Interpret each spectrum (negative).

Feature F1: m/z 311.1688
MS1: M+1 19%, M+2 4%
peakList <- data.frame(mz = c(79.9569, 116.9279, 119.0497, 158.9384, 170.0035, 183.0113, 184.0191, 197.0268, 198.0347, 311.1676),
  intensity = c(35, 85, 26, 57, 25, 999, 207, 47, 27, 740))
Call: Likely formula C17H28O3S ([M-H]-, ion C17H27O3S-). RT 234 s. CE 35.
Peaks:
183.0113 C8H7O3S-
184.0191 C8H8O3S-•
197.0268 C9H9O3S-
311.1676 C17H27O3S- precursor
Possible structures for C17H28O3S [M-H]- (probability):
13% 4-undecan-3-ylbenzenesulfonic acid, CCCCCCCCC(CC)c1ccc(S(=O)(=O)O)cc1
11% 4-undecan-6-ylbenzenesulfonic acid, CCCCCC(CCCCC)c1ccc(S(=O)(=O)O)cc1
7% C11-LAS, CCCCCCC(CCCC)c1ccc(S(=O)(=O)O)cc1
7% 4-undecan-2-ylbenzenesulfonic acid, CCCCCCCCCC(C)c1ccc(S(=O)(=O)O)cc1
62% other

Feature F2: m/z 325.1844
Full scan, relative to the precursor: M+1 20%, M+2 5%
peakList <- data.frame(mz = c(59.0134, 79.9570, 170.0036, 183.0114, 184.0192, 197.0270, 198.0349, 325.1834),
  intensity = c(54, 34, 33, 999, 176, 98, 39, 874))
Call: The ion is C18H29O3S-. Likely class: Benzene and substituted derivatives. RT 223 s. CE 35.
Peaks:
59.0134 C2H3O2-
183.0114 C8H7O3S-
184.0192 C8H8O3S-•
197.0270 C9H9O3S-
325.1834 C18H29O3S- precursor

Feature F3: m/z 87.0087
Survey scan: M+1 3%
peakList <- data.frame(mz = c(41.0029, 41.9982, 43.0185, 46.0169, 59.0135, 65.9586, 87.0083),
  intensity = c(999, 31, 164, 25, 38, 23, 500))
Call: The ion is C3H3O3-. RT 225 s. CE 35.
Peaks:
41.0029 C2HO-
43.0185 C2H3O-
87.0083 C3H3O3- precursor

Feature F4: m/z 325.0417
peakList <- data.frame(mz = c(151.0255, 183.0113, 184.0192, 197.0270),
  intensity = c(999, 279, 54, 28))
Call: The ion is C10H6N8NaO4-. Another ion of the same compound would help confirm this. RT 238 s. CE 35.
Peaks:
151.0255 C5H3N4O2-

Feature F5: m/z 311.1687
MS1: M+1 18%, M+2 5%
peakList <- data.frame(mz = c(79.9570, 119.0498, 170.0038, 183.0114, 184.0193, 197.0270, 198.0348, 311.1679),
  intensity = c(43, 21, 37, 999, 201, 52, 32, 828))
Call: Likely formula C17H28O3S ([M-H]-, ion C17H27O3S-). Likely class: Benzene and substituted derivatives. RT 229 s. CE 35.
Peaks:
183.0114 C8H7O3S-
184.0193 C8H8O3S-•
197.0270 C9H9O3S-
311.1679 C17H27O3S- precursor
Possible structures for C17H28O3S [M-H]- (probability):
13% 4-undecan-3-ylbenzenesulfonic acid, CCCCCCCCC(CC)c1ccc(S(=O)(=O)O)cc1
11% 4-undecan-6-ylbenzenesulfonic acid, CCCCCC(CCCCC)c1ccc(S(=O)(=O)O)cc1
7% C11-LAS, CCCCCCC(CCCC)c1ccc(S(=O)(=O)O)cc1
7% 4-undecan-2-ylbenzenesulfonic acid, CCCCCCCCCC(C)c1ccc(S(=O)(=O)O)cc1
62% other

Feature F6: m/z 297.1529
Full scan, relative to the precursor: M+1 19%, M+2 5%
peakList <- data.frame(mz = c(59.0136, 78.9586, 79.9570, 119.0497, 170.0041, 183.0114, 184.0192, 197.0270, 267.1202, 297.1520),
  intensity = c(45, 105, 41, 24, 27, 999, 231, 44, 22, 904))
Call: Likely formula C16H26O3S ([M-H]-, ion C16H25O3S-). Likely class: Benzene and substituted derivatives. RT 214 s. CE 35.
Peaks:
59.0136 C2H3O2-
183.0114 C8H7O3S-
184.0192 C8H8O3S-•
197.0270 C9H9O3S-
297.1520 C16H25O3S- precursor
Possible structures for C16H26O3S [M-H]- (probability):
12% 4-decan-3-ylbenzenesulfonic acid, CCCCCCCC(CC)c1ccc(S(=O)(=O)O)cc1
7% 4-decan-2-ylbenzenesulfonic acid, CCCCCCCCC(C)c1ccc(S(=O)(=O)O)cc1
5% 4-decylbenzenesulfonic acid, CCCCCCCCCCc1ccc(S(=O)(=O)O)cc1
4% 4-decan-5-ylbenzenesulfonic acid, CCCCCC(CCCC)c1ccc(S(=O)(=O)O)cc1
4% C10-LAS, CCCCCCC(CCC)c1ccc(S(=O)(=O)O)cc1
68% other

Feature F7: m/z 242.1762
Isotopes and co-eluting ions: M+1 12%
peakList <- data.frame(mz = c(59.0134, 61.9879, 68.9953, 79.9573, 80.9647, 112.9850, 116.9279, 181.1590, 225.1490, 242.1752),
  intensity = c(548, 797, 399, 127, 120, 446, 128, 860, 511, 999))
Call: The ion is C13H24NO3-. RT 233 s. CE 35.
Peaks:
59.0134 C2H3O2-
181.1590 C12H21O-
225.1490 C13H21O3-
242.1752 C13H24NO3- precursor

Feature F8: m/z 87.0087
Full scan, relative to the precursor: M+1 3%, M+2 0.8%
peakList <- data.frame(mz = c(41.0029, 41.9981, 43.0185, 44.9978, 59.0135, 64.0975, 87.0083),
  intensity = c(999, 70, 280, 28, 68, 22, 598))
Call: The ion is C3H3O3-. RT 230 s. CE 35.
Peaks:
41.0029 C2HO-
43.0185 C2H3O-
59.0135 C2H3O2-
87.0083 C3H3O3- precursor

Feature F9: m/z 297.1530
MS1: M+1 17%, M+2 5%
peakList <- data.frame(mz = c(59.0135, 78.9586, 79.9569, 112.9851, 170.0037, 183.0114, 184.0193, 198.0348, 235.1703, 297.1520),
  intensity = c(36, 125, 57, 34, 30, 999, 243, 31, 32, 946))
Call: Likely formula C16H26O3S ([M-H]-, ion C16H25O3S-). Likely class: Benzene and substituted derivatives. RT 219 s. CE 35.
Peaks:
183.0114 C8H7O3S-
184.0193 C8H8O3S-•
297.1520 C16H25O3S- precursor
Possible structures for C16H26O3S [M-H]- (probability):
11% 4-decan-3-ylbenzenesulfonic acid, CCCCCCCC(CC)c1ccc(S(=O)(=O)O)cc1
7% 4-decan-2-ylbenzenesulfonic acid, CCCCCCCCC(C)c1ccc(S(=O)(=O)O)cc1
5% 4-decylbenzenesulfonic acid, CCCCCCCCCCc1ccc(S(=O)(=O)O)cc1
4% 4-decan-5-ylbenzenesulfonic acid, CCCCCC(CCCC)c1ccc(S(=O)(=O)O)cc1
4% C10-LAS, CCCCCCC(CCC)c1ccc(S(=O)(=O)O)cc1
69% other

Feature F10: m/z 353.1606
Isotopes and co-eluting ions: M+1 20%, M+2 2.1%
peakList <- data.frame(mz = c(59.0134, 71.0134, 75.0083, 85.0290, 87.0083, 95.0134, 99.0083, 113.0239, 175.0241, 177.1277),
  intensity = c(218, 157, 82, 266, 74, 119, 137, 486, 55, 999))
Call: Likely formula C18H26O7 ([M-H]-, ion C18H25O7-). Likely class: Organooxygen compounds. RT 217 s. CE 35.
Peaks:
59.0134 C2H3O2-
71.0134 C3H3O2-
75.0083 C2H3O3-
85.0290 C4H5O2-
87.0083 C3H3O3-
95.0134 C5H3O2-
99.0083 C4H3O3-
113.0239 C5H5O3-
175.0241 C6H7O6-
177.1277 C12H17O-
Possible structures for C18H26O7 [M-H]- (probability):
50% Propofol .beta.-Glucuronide, CC(C)c1cccc(C(C)C)c1OC1OC(C(=O)O)C(O)C(O)C1O
3% CCCCCCc1ccc(OC2OC(C(=O)O)C(O)C(O)C2O)cc1 (in silico)
47% other

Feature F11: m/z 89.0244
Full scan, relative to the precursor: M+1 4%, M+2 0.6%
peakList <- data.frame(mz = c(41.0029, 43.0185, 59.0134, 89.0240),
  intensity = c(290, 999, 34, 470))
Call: The ion is C3H5O3-. RT 230 s. CE 35.
Peaks:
41.0029 C2HO-
43.0185 C2H3O-
89.0240 C3H5O3- precursor

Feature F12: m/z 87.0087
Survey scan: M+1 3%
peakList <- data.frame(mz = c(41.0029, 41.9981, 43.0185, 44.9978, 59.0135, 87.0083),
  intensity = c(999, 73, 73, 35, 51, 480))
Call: The ion is C3H3O3-. RT 216 s. CE 35.
Peaks:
41.0029 C2HO-
43.0185 C2H3O-
59.0135 C2H3O2-
87.0083 C3H3O3- precursor

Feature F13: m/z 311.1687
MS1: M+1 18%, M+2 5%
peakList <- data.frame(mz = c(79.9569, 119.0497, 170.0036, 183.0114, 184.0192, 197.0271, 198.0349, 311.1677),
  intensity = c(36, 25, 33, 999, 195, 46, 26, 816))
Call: Likely formula C17H28O3S ([M-H]-, ion C17H27O3S-). Likely class: Benzene and substituted derivatives. RT 218 s. CE 35.
Peaks:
183.0114 C8H7O3S-
184.0192 C8H8O3S-•
197.0271 C9H9O3S-
311.1677 C17H27O3S- precursor
Possible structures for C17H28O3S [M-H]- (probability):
13% 4-undecan-3-ylbenzenesulfonic acid, CCCCCCCCC(CC)c1ccc(S(=O)(=O)O)cc1
11% 4-undecan-6-ylbenzenesulfonic acid, CCCCCC(CCCCC)c1ccc(S(=O)(=O)O)cc1
7% C11-LAS, CCCCCCC(CCCC)c1ccc(S(=O)(=O)O)cc1
7% 4-undecan-2-ylbenzenesulfonic acid, CCCCCCCCCC(C)c1ccc(S(=O)(=O)O)cc1
62% other

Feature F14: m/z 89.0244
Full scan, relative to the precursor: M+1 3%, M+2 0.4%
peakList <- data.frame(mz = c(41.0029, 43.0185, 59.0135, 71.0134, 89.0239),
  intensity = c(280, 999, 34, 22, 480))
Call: The ion is C3H5O3-. RT 225 s. CE 35.
Peaks:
41.0029 C2HO-
43.0185 C2H3O-
89.0239 C3H5O3- precursor

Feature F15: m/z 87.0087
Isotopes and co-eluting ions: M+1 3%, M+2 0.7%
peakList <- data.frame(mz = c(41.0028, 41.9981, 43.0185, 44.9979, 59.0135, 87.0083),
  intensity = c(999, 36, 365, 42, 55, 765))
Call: The ion is C3H3O3-. RT 234 s. CE 35.
Peaks:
41.0028 C2HO-
43.0185 C2H3O-
44.9979 CHO2-
59.0135 C2H3O2-
87.0083 C3H3O3- precursor

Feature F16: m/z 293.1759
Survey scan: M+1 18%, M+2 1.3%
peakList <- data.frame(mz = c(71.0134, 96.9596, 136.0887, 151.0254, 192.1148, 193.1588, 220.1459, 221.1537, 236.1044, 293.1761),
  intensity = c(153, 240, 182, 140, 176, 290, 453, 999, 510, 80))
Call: The ion is C17H25O4-. Likely class: Prenol lipids. RT 238 s. CE 35.
Peaks:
71.0134 C3H3O2-
136.0887 C9H12O-•
192.1148 C12H16O2-•
193.1588 C13H21O-
220.1459 C14H20O2-•
221.1537 C14H21O2-
236.1044 C13H16O4-•
293.1761 C17H25O4- precursor

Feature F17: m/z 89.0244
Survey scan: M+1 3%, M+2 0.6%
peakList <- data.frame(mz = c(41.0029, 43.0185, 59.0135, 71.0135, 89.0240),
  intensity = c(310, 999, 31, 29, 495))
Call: The ion is C3H5O3-. RT 216 s. CE 35.
Peaks:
41.0029 C2HO-
43.0185 C2H3O-
89.0240 C3H5O3- precursor

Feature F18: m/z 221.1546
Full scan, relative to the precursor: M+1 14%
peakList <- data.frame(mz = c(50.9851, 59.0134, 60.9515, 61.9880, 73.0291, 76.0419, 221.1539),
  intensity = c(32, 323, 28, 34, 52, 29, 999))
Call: The ion is C14H21O2-. Likely class: Benzene and substituted derivatives. RT 223 s. CE 35.
Peaks:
59.0134 C2H3O2-
73.0291 C3H5O2-
221.1539 C14H21O2- precursor

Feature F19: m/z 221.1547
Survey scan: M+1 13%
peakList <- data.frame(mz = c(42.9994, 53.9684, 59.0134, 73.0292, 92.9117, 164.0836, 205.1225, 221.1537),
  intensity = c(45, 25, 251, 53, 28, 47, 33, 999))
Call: Likely formula C14H22O2 ([M-H]-, ion C14H21O2-). Likely class: Benzene and substituted derivatives. RT 218 s. CE 35.
Peaks:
59.0134 C2H3O2-
73.0292 C3H5O2-
164.0836 C10H12O2-•
205.1225 C13H17O2-
221.1537 C14H21O2- precursor
Possible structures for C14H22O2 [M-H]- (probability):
33% 2,5-Di-tert-butylhydroquinone, CC(C)(C)c1cc(O)c(C(C)(C)C)cc1O
14% 2,6-Di-tert-butylhydroquinone, CC(C)(C)c1cc(O)cc(C(C)(C)C)c1O
53% other

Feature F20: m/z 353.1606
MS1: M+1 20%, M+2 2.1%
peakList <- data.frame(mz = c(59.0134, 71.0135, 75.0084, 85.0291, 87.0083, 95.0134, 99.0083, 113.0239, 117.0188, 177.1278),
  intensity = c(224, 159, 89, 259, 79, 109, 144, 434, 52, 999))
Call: Likely formula C18H26O7 ([M-H]-, ion C18H25O7-). Likely class: Organooxygen compounds. RT 222 s. CE 35.
Peaks:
59.0134 C2H3O2-
71.0135 C3H3O2-
75.0084 C2H3O3-
85.0291 C4H5O2-
87.0083 C3H3O3-
95.0134 C5H3O2-
99.0083 C4H3O3-
113.0239 C5H5O3-
117.0188 C4H5O4-
177.1278 C12H17O-
Possible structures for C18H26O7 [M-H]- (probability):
50% Propofol .beta.-Glucuronide, CC(C)c1cccc(C(C)C)c1OC1OC(C(=O)O)C(O)C(O)C1O
3% CCCCCCc1ccc(OC2OC(C(=O)O)C(O)C(O)C2O)cc1 (in silico)
47% other

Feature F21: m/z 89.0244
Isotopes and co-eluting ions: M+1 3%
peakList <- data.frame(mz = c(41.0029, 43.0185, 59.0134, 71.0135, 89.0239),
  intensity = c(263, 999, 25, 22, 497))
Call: The ion is C3H5O3-. RT 221 s. CE 35.
Peaks:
41.0029 C2HO-
43.0185 C2H3O-
89.0239 C3H5O3- precursor

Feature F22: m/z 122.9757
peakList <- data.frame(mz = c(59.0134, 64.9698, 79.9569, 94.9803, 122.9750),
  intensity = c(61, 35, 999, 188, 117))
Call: Likely formula C2H4O4S ([M-H]-, ion C2H3O4S-). Likely class: Organic sulfonic acids and derivatives. RT 237 s. CE 35.
Peaks:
59.0134 C2H3O2-
94.9803 CH3O3S-
122.9750 C2H3O4S- precursor
Possible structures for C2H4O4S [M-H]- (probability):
48% Sulfoacetaldehyde, O=CCS(=O)(=O)O
4% oxirane-2-sulfonic acid, O=S(=O)(O)C1CO1
48% other

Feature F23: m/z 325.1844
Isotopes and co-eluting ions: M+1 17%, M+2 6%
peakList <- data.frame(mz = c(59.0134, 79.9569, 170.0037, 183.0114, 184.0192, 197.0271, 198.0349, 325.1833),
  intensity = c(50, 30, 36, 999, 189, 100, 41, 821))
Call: The ion is C18H29O3S-. Likely class: Benzene and substituted derivatives. RT 218 s. CE 35.
Peaks:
59.0134 C2H3O2-
183.0114 C8H7O3S-
184.0192 C8H8O3S-•
197.0271 C9H9O3S-
325.1833 C18H29O3S- precursor

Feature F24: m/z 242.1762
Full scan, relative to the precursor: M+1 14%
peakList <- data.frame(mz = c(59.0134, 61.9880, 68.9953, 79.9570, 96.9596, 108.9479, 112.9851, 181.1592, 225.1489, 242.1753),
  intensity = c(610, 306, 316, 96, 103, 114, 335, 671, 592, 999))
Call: The ion is C13H24NO3-. RT 222 s. CE 35.
Peaks:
59.0134 C2H3O2-
181.1592 C12H21O-
225.1489 C13H21O3-
242.1753 C13H24NO3- precursor

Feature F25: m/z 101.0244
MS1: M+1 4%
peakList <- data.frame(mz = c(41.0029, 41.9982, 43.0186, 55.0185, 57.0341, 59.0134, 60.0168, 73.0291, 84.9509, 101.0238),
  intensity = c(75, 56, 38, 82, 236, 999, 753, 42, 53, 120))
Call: The ion is C4H5O3-. RT 216 s. CE 35.
Peaks:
41.0029 C2HO-
55.0185 C3H3O-
57.0341 C3H5O-
59.0134 C2H3O2-
73.0291 C3H5O2-
101.0238 C4H5O3- precursor

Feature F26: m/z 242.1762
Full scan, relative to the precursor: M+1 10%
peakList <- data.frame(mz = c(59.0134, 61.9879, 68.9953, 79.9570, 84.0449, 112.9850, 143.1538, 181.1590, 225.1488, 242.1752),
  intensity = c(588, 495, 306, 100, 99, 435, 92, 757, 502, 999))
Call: The ion is C13H24NO3-. RT 228 s. CE 35.
Peaks:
59.0134 C2H3O2-
84.0449 C4H6NO-
181.1590 C12H21O-
225.1488 C13H21O3-
242.1752 C13H24NO3- precursor

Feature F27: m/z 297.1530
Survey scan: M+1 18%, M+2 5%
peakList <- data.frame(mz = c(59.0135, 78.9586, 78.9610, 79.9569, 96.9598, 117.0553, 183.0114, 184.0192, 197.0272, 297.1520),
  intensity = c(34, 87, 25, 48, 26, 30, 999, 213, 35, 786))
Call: Likely formula C16H26O3S ([M-H]-, ion C16H25O3S-). Likely class: Benzene and substituted derivatives. RT 228 s. CE 35.
Peaks:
183.0114 C8H7O3S-
184.0192 C8H8O3S-•
297.1520 C16H25O3S- precursor
Possible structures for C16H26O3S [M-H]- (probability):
12% 4-decan-3-ylbenzenesulfonic acid, CCCCCCCC(CC)c1ccc(S(=O)(=O)O)cc1
7% 4-decan-2-ylbenzenesulfonic acid, CCCCCCCCC(C)c1ccc(S(=O)(=O)O)cc1
5% 4-decylbenzenesulfonic acid, CCCCCCCCCCc1ccc(S(=O)(=O)O)cc1
4% 4-decan-5-ylbenzenesulfonic acid, CCCCCC(CCCC)c1ccc(S(=O)(=O)O)cc1
4% C10-LAS, CCCCCCC(CCC)c1ccc(S(=O)(=O)O)cc1
68% other

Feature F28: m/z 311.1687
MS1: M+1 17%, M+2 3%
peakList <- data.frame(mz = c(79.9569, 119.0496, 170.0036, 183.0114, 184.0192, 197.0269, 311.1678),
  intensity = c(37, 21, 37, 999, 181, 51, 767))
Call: Likely formula C17H28O3S ([M-H]-, ion C17H27O3S-). RT 224 s. CE 35.
Peaks:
183.0114 C8H7O3S-
184.0192 C8H8O3S-•
197.0269 C9H9O3S-
311.1678 C17H27O3S- precursor
Possible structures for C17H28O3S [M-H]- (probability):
13% 4-undecan-3-ylbenzenesulfonic acid, CCCCCCCCC(CC)c1ccc(S(=O)(=O)O)cc1
11% 4-undecan-6-ylbenzenesulfonic acid, CCCCCC(CCCCC)c1ccc(S(=O)(=O)O)cc1
7% C11-LAS, CCCCCCC(CCCC)c1ccc(S(=O)(=O)O)cc1
7% 4-undecan-2-ylbenzenesulfonic acid, CCCCCCCCCC(C)c1ccc(S(=O)(=O)O)cc1
62% other

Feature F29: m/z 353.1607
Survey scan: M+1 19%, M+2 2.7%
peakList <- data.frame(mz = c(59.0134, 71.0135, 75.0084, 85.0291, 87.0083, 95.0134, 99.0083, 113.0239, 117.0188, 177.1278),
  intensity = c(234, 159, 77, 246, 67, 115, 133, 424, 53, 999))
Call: Likely formula C18H26O7 ([M-H]-, ion C18H25O7-). Likely class: Organooxygen compounds. RT 234 s. CE 35.
Peaks:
59.0134 C2H3O2-
71.0135 C3H3O2-
75.0084 C2H3O3-
85.0291 C4H5O2-
87.0083 C3H3O3-
95.0134 C5H3O2-
99.0083 C4H3O3-
113.0239 C5H5O3-
117.0188 C4H5O4-
177.1278 C12H17O-
Possible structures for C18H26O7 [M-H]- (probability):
50% Propofol .beta.-Glucuronide, CC(C)c1cccc(C(C)C)c1OC1OC(C(=O)O)C(O)C(O)C1O
3% CCCCCCc1ccc(OC2OC(C(=O)O)C(O)C(O)C2O)cc1 (in silico)
47% other

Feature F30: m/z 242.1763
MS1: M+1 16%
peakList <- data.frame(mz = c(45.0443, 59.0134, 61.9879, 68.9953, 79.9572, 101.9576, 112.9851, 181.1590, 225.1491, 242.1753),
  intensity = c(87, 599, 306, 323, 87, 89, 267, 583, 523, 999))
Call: The ion is C13H24NO3-. RT 217 s. CE 35.
Peaks:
59.0134 C2H3O2-
181.1590 C12H21O-
225.1491 C13H21O3-
242.1753 C13H24NO3- precursor

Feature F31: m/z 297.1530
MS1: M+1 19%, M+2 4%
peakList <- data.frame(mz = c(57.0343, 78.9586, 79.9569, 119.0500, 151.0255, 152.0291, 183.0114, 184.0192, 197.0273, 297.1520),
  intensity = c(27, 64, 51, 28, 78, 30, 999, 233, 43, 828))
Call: Likely formula C16H26O3S ([M-H]-, ion C16H25O3S-). Likely class: Benzene and substituted derivatives. RT 238 s. CE 35.
Peaks:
183.0114 C8H7O3S-
184.0192 C8H8O3S-•
197.0273 C9H9O3S-
297.1520 C16H25O3S- precursor
Possible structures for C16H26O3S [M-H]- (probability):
11% 4-decan-3-ylbenzenesulfonic acid, CCCCCCCC(CC)c1ccc(S(=O)(=O)O)cc1
7% 4-decan-2-ylbenzenesulfonic acid, CCCCCCCCC(C)c1ccc(S(=O)(=O)O)cc1
5% 4-decylbenzenesulfonic acid, CCCCCCCCCCc1ccc(S(=O)(=O)O)cc1
4% 4-decan-5-ylbenzenesulfonic acid, CCCCCC(CCCC)c1ccc(S(=O)(=O)O)cc1
4% C10-LAS, CCCCCCC(CCC)c1ccc(S(=O)(=O)O)cc1
69% other

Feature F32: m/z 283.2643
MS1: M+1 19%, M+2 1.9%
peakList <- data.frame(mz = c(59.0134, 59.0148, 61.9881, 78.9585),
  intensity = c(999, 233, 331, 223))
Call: The ion is C18H35O2-. RT 232 s. CE 35.
Peaks:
59.0134 C2H3O2-

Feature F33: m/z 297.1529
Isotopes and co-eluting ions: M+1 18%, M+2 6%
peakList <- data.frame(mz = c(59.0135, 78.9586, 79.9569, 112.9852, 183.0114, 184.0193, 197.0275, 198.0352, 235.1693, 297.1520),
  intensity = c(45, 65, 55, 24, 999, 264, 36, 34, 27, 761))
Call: Likely formula C16H26O3S ([M-H]-, ion C16H25O3S-). RT 224 s. CE 35.
Peaks:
59.0135 C2H3O2-
183.0114 C8H7O3S-
184.0193 C8H8O3S-•
297.1520 C16H25O3S- precursor
Possible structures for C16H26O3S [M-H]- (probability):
12% 4-decan-3-ylbenzenesulfonic acid, CCCCCCCC(CC)c1ccc(S(=O)(=O)O)cc1
7% 4-decan-2-ylbenzenesulfonic acid, CCCCCCCCC(C)c1ccc(S(=O)(=O)O)cc1
5% 4-decylbenzenesulfonic acid, CCCCCCCCCCc1ccc(S(=O)(=O)O)cc1
4% 4-decan-5-ylbenzenesulfonic acid, CCCCCC(CCCC)c1ccc(S(=O)(=O)O)cc1
4% C10-LAS, CCCCCCC(CCC)c1ccc(S(=O)(=O)O)cc1
68% other

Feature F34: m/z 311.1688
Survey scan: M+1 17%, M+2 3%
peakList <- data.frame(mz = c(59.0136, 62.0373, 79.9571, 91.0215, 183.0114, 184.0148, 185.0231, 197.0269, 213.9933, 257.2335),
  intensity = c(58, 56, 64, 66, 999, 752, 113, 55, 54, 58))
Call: Likely formula C17H28O3S ([M-H]-, ion C17H27O3S-). RT 219 s. CE 35.
Peaks:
59.0136 C2H3O2-
91.0215 C3H7OS-
183.0114 C8H7O3S-
197.0269 C9H9O3S-
Possible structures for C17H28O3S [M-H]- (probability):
8% 4-undecan-3-ylbenzenesulfonic acid, CCCCCCCCC(CC)c1ccc(S(=O)(=O)O)cc1
6% 4-undecylbenzenesulfonic acid, CCCCCCCCCCCc1ccc(S(=O)(=O)O)cc1
4% C11-LAS, CCCCCCC(CCCC)c1ccc(S(=O)(=O)O)cc1
4% 4-undecan-2-ylbenzenesulfonic acid, CCCCCCCCCC(C)c1ccc(S(=O)(=O)O)cc1
3% 4-undecan-4-ylbenzenesulfonic acid, CCCCCCCC(CCC)c1ccc(S(=O)(=O)O)cc1 (in silico)
75% other

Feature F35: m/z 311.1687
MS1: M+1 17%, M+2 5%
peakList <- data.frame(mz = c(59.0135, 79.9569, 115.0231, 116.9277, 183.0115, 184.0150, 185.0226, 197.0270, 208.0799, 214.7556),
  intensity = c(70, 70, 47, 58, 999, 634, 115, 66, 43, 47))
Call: Likely formula C17H28O3S ([M-H]-, ion C17H27O3S-). Likely class: Benzene and substituted derivatives. RT 229 s. CE 35.
Peaks:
59.0135 C2H3O2-
183.0115 C8H7O3S-
197.0270 C9H9O3S-
Possible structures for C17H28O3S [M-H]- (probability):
8% 4-undecan-3-ylbenzenesulfonic acid, CCCCCCCCC(CC)c1ccc(S(=O)(=O)O)cc1
6% 4-undecylbenzenesulfonic acid, CCCCCCCCCCCc1ccc(S(=O)(=O)O)cc1
4% C11-LAS, CCCCCCC(CCCC)c1ccc(S(=O)(=O)O)cc1
4% 4-undecan-2-ylbenzenesulfonic acid, CCCCCCCCCC(C)c1ccc(S(=O)(=O)O)cc1
3% 4-undecan-4-ylbenzenesulfonic acid, CCCCCCCC(CCC)c1ccc(S(=O)(=O)O)cc1 (in silico)
75% other

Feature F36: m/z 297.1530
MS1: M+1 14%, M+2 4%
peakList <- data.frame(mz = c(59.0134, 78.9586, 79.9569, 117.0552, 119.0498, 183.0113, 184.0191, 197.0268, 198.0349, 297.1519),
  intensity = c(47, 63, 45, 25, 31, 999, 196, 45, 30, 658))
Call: Likely formula C16H26O3S ([M-H]-, ion C16H25O3S-). Likely class: Benzene and substituted derivatives. RT 233 s. CE 35.
Peaks:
59.0134 C2H3O2-
183.0113 C8H7O3S-
184.0191 C8H8O3S-•
197.0268 C9H9O3S-
297.1519 C16H25O3S- precursor
Possible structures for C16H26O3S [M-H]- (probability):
12% 4-decan-3-ylbenzenesulfonic acid, CCCCCCCC(CC)c1ccc(S(=O)(=O)O)cc1
7% 4-decan-2-ylbenzenesulfonic acid, CCCCCCCCC(C)c1ccc(S(=O)(=O)O)cc1
5% 4-decylbenzenesulfonic acid, CCCCCCCCCCc1ccc(S(=O)(=O)O)cc1
4% 4-decan-5-ylbenzenesulfonic acid, CCCCCC(CCCC)c1ccc(S(=O)(=O)O)cc1
4% C10-LAS, CCCCCCC(CCC)c1ccc(S(=O)(=O)O)cc1
68% other

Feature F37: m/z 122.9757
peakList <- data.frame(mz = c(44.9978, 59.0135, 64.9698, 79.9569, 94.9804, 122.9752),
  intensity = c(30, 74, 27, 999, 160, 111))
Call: Likely formula C2H4O4S ([M-H]-, ion C2H3O4S-). Likely class: Organic sulfonic acids and derivatives. RT 229 s. CE 35.
Peaks:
59.0135 C2H3O2-
94.9804 CH3O3S-
122.9752 C2H3O4S- precursor
Possible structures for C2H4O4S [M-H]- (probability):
48% Sulfoacetaldehyde, O=CCS(=O)(=O)O
4% oxirane-2-sulfonic acid, O=S(=O)(O)C1CO1
48% other

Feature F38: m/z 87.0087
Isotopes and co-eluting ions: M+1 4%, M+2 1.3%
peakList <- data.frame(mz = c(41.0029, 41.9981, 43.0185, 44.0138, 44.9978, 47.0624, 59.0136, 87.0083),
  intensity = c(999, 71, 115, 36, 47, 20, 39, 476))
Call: The ion is C3H3O3-. RT 220 s. CE 35.
Peaks:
41.0029 C2HO-
43.0185 C2H3O-
44.9978 CHO2-
87.0083 C3H3O3- precursor

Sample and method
Species: Homo sapiens
Mass spectrometer: Thermo Orbitrap Fusion Lumos Tribrid
Sample: time: day 28 after CAR T infusion; treatment: CD19 CAR T cell therapy; method: HILIC negative; material: bone marrow serum; clinical group: leukemia, short-term responder to CD19 CAR T therapy; sample source: Bone marrow serum
Title: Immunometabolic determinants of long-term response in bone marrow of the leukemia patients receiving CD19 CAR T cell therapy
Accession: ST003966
